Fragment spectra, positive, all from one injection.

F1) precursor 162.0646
strong (>30%): 52.0175 [C3H2N+] 51.0239 [C4H3+] 66.0322 [C4H4N+] 64.0174 [C4H2N+]
medium (5-30%): 53.0215 90.0317 67.0400 63.0218 [C5H3+] 65.0377 [C5H5+] 75.0080 68.0389 50.0117 120.0519 77.0385 [C6H5+] 61.0059 104.0457 69.0434 [C3H5N2+] 68.0100 67.0270
Ion C8H8N3O+, likely [M+H]+ of C8H7N3O; structure open. Estimated probability 0.92. Observed at 0.9 min.

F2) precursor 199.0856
strong (>30%): 77.0375 [C6H5+] 51.0223 [C4H3+] 75.0228 127.0519 101.0382 [C8H5+] 126.0452
medium (5-30%): 128.0518 78.0404 76.0207 88.0321 89.0397 [C7H5+] 102.0438 152.0479 [C11H6N+] 52.0239 87.0195 153.0596
weak (<5%): 100.0121 64.0184 [C4H2N+] 151.0402 91.0522 125.0385
Ion C12H11N2O+, likely [M+H]+ of C12H10N2O; structure open. Estimated probability 0.98. Observed at 1.1 min.

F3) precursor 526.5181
strong (>30%): 57.0692 [C4H9+] 70.0651 88.0747
medium (5-30%): 71.0843 [C5H11+] 55.0541 [C4H7+] 95.0855 [C7H11+] 102.0901 81.0673 106.0849 89.0764 83.0848 [C6H11+] 73.0282 [C3H5O2+]
weak (<5%): 97.0967 283.2563 67.0530 [C5H7+]
Ion formula C33H68NO3+; adduct and structure open. Estimated probability 0.96. Observed at 2.9 min.

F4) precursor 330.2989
strong (>30%): 70.0649 [C4H8N+] 57.0689 [C4H9+]
medium (5-30%): 56.0484 [C3H6N+] 88.0750 [C4H10NO+] 158.0931 103.0275 91.0520 130.0602 299.1537 118.0800 256.0957 58.0719 184.1078 285.1467 129.0674 119.0348 195.0991 68.0460 77.0382 [C6H5+] 94.0483 [C2H8NO3+] 145.0932 105.0667
Ion formula C19H40NO3+; adduct and structure open. Estimated probability 0.97. Observed at 2.4 min.

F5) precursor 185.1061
strong (>30%): 80.0488 [C5H6N+] 51.0223 [C4H3+] 66.0439 139.0526 [C11H7+] 65.0389 [C5H5+] 140.0535 92.0484 [C6H6N+]
medium (5-30%): 63.0229 [C5H3+] 89.0370 [C7H5+] 53.0386 [C4H5+] 77.0371 [C6H5+] 54.0400 81.0523 67.0410 113.0393 [C9H5+] 115.0549 [C9H7+] 50.0134 167.0688 78.0419 107.0565 68.0233 102.0424
Ion C12H13N2+, likely [M+H]+ of C12H12N2; structure open. Estimated probability 0.97. Observed at 1.9 min.

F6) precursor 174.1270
strong (>30%): 77.0376 [C6H5+] 51.0223 [C4H3+] 65.0369 [C5H5+] 89.0373 [C7H5+] 91.0533 [C7H7+] 115.0535 [C9H7+] 90.0446
medium (5-30%): 103.0499 78.0416 63.0230 [C5H3+] 74.0136 75.0218 130.0607 50.0120 128.0500 52.0268 106.0617 144.0712 68.0446 117.0555 102.0395 116.0581
Ion formula C12H16N+; adduct and structure open. Estimated probability 1.00. Observed at 2.5 min.

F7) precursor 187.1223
strong (>30%): 77.0370 [C6H5+] 91.0526 [C7H7+] 65.0369 [C5H5+] 89.0397 [C7H5+] 51.0217 [C4H3+] 117.0547
medium (5-30%): 92.0412 103.0497 90.0425 63.0214 [C5H3+] 75.0229 102.0420 67.0276 [C3H3N2+] 118.0595 115.0513 142.0494 128.0479 [C9H6N+] 79.0314 101.0391 [C8H5+] 76.0179 74.0126 52.0171 [C3H2N+]
Ion formula C12H15N2+; adduct and structure open. Estimated probability 0.99. Observed at 0.9 min.

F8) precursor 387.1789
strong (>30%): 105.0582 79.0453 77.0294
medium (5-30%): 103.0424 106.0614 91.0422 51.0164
No confident match or formula. Observed at 2.1 min.

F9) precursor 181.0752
strong (>30%): 75.0213 77.0378 [C6H5+] 51.0230 [C4H3+]
medium (5-30%): 102.0322 [C7H4N+] 76.0298 50.0163 87.0253 56.0500 127.0471 113.0352 78.0397 91.0487 65.0375 [C5H5+] 68.0472 88.0169 89.0375 [C7H5+] 130.0570 74.0144 153.0467 126.0422 54.0325 [C3H4N+] 101.0338
Ion formula C12H9N2+; adduct and structure open. Estimated probability 0.96. Observed at 1.1 min.

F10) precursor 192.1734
strong (>30%): 65.0374 [C5H5+] 106.0621 53.0376 [C4H5+] 92.0499 [C6H6N+]
medium (5-30%): 78.0327 [C5H4N+] 77.0397 [C6H5+] 51.0214 [C4H3+] 66.0455 107.0707 139.0547 52.0298 67.0388 78.0409 68.0473 168.0780 79.0530 [C6H7+] 90.0384 55.0521 94.0657 [C6H8N+] 72.9352 63.0226 [C5H3+] 80.0519
Ion formula C13H22N+; adduct and structure open. Estimated probability 1.00. Observed at 1.7 min.

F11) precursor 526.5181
strong (>30%): 57.0700 [C4H9+] 70.0654 88.0754
medium (5-30%): 55.0533 [C4H7+] 71.0859 [C5H11+] 69.0678 58.0720 73.0275 [C3H5O2+] 67.0542 [C5H7+] 102.0889 95.0835 71.0666
weak (<5%): 283.2560 57.0331 [C3H5O+]
Ion formula C33H68NO3+; adduct and structure open. Estimated probability 0.96. Observed at 3.4 min.

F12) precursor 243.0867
strong (>30%): 77.0383 [C6H5+]
medium (5-30%): 51.0219 [C4H3+] 91.0541 [C7H7+] 103.0522 [C8H7+] 116.0481 [C8H6N+] 78.0403 89.0372 [C7H5+] 104.0480 [C7H6N+] 128.0464 [C4H6N3O2+] 102.0374
weak (<5%): 65.0366 56.0345 75.0209 66.0397 90.0408
Formula C12H10N4O2, ion [M+H]+. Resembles lumichrome (c1(O)nc(O)nc2nc3cc(C)c(C)cc3nc12) but not peak for peak; possibly an isomer. Observed at 1.4 min.

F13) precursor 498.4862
strong (>30%): 57.0694 [C4H9+] 70.0643
medium (5-30%): 88.0747 71.0846 [C5H11+] 85.0989 81.0694 [C6H9+] 67.0548 [C5H7+] 95.0833 58.0704 73.0277 [C3H5O2+] 83.0861 [C6H11+] 69.0699 [C5H9+] 55.0541 [C4H7+]
weak (<5%): 119.0357 71.0714
Ion formula C31H64NO3+; adduct and structure open. Estimated probability 0.93. Observed at 2.9 min.

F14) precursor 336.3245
strong (>30%): 55.0539 [C4H7+] 67.0531 [C5H7+]
medium (5-30%): 81.0697 [C6H9+] 91.0545 [C7H7+] 79.0531 [C6H7+] 55.0161 [C3H3O+] 69.0683 [C5H9+] 77.0368 [C6H5+] 65.0362 56.0567 105.0682 [C8H9+] 57.0683 [C4H9+] 70.0722 83.0728
weak (<5%): 95.0849 [C7H11+] 82.0664 [C5H8N+] 109.0057
Ion formula C22H42NO+; adduct and structure open. Estimated probability 0.94. Observed at 2.9 min.

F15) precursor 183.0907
strong (>30%): 77.0376 [C6H5+] 63.0218 [C5H3+] 101.0370 [C8H5+] 139.0506 51.0222 [C4H3+] 113.0376 [C9H5+] 89.0376 [C7H5+] 127.0501 88.0199 115.0541 [C9H7+] 154.0635 [C11H8N+] 87.0232 65.0369 [C5H5+]
medium (5-30%): 53.0375 [C4H5+] 78.0380 76.0294 137.0339 128.0491 [C9H6N+] 75.0255 90.0411 126.0470 140.0483 [C10H6N+]
Ion C12H11N2+, likely [M+H]+ of C12H10N2; structure open. Estimated probability 0.96. Observed at 1.7 min.
Ranked candidates for C12H10N2 [M+H]+: 5,10-dihydrophenazine, c1ccc2c(c1)Nc1ccccc1N2, p=0.07 | 9H-carbazol-3-amine, Nc1ccc2[nH]c3ccccc3c2c1, p=0.05 | other, p=0.88

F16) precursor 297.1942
strong (>30%): 65.0376 [C5H5+] 80.0489 [C5H6N+] 92.0476 [C6H6N+] 66.0452
medium (5-30%): 93.0561 107.0600 [C6H7N2+] 55.0527 [C4H7+] 115.0537 [C9H7+] 108.0659 71.0594 [C3H7N2+] 167.0728 63.0233 [C5H3+] 131.0646 53.0369 [C4H5+] 146.0909 168.0745 77.0381 [C6H5+] 81.0544 88.0220 102.0447 128.0623 70.0634 [C4H8N+]
Ion C19H25N2O+, likely [M+H]+ of C19H24N2O; structure open. Likely class: Benzene and substituted derivatives. Estimated probability 0.95. Observed at 2.5 min.
Ranked candidates for C19H24N2O [M+H]+: N-(4-anilinophenyl)heptanamide, CCCCCCC(=O)Nc1ccc(Nc2ccccc2)cc1, p=0.23 | other, p=0.77

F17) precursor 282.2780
strong (>30%): 55.0544 [C4H7+]
medium (5-30%): 55.0173 [C3H3O+] 57.0694 [C4H9+] 69.0689 [C5H9+] 91.0545 [C7H7+] 54.0400 79.0526 [C6H7+] 81.0577 242.0789 67.0543 [C5H7+] 53.0362 77.0370 [C6H5+]
weak (<5%): 93.0719 57.0302 105.0670 56.0514
Ion formula C18H36NO+; adduct and structure open. Estimated probability 1.00. Observed at 3.0 min.

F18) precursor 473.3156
strong (>30%): 57.0693 [C4H9+]
medium (5-30%): 77.0374 [C6H5+] 155.0233 249.0645 [C13H14O3P+] 91.0525 [C7H7+] 173.0339 [C7H10O3P+] 55.0532 [C4H7+] 105.0671 156.0270
weak (<5%): 132.0915 117.0708 [C9H9+] 147.1133 95.0477
Ion formula C29H46O3P+; adduct and structure open. Estimated probability 0.98. Observed at 3.1 min.

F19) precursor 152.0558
strong (>30%): 53.0128 [C2HN2+]
medium (5-30%): 51.0219 55.0294 [C2H3N2+] 54.0166
Ion formula C5H6N5O+; adduct and structure open. Estimated probability 0.99. Observed at 1.4 min.

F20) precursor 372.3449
strong (>30%): 57.0695 [C4H9+] 73.0276 [C3H5O2+]
medium (5-30%): 58.0736 129.0873 70.0645 [C4H8N+] 57.0356 61.0104 93.0665 158.0753 157.0891
weak (<5%): 173.1058 185.1098 55.0538 [C4H7+] 132.0787 117.0511 121.0831 169.0801
Ion formula C22H46NO3+; adduct and structure open. Estimated probability 0.99. Observed at 2.6 min.

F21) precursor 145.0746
strong (>30%): 74.0140 51.0220 [C4H3+] 50.0152
medium (5-30%): 89.0367 [C7H5+] 75.0225 65.0411 87.0097 51.0096 90.0471 63.0183 78.0432 76.0122
Ion C9H9N2+, likely [M+H]+ of C9H8N2; structure open. Estimated probability 0.91. Observed at 1.7 min.

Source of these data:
Source: Antarctic bacteria
Acquired on: Agilent QTOF
Study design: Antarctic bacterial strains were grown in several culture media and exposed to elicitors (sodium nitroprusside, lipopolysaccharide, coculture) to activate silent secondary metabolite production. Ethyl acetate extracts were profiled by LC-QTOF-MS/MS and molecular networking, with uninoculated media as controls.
Run details: medium: M2
Study: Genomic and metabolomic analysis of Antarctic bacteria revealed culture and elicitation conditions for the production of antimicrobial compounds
Tags: Metabolome, Antarctic, Bacteria
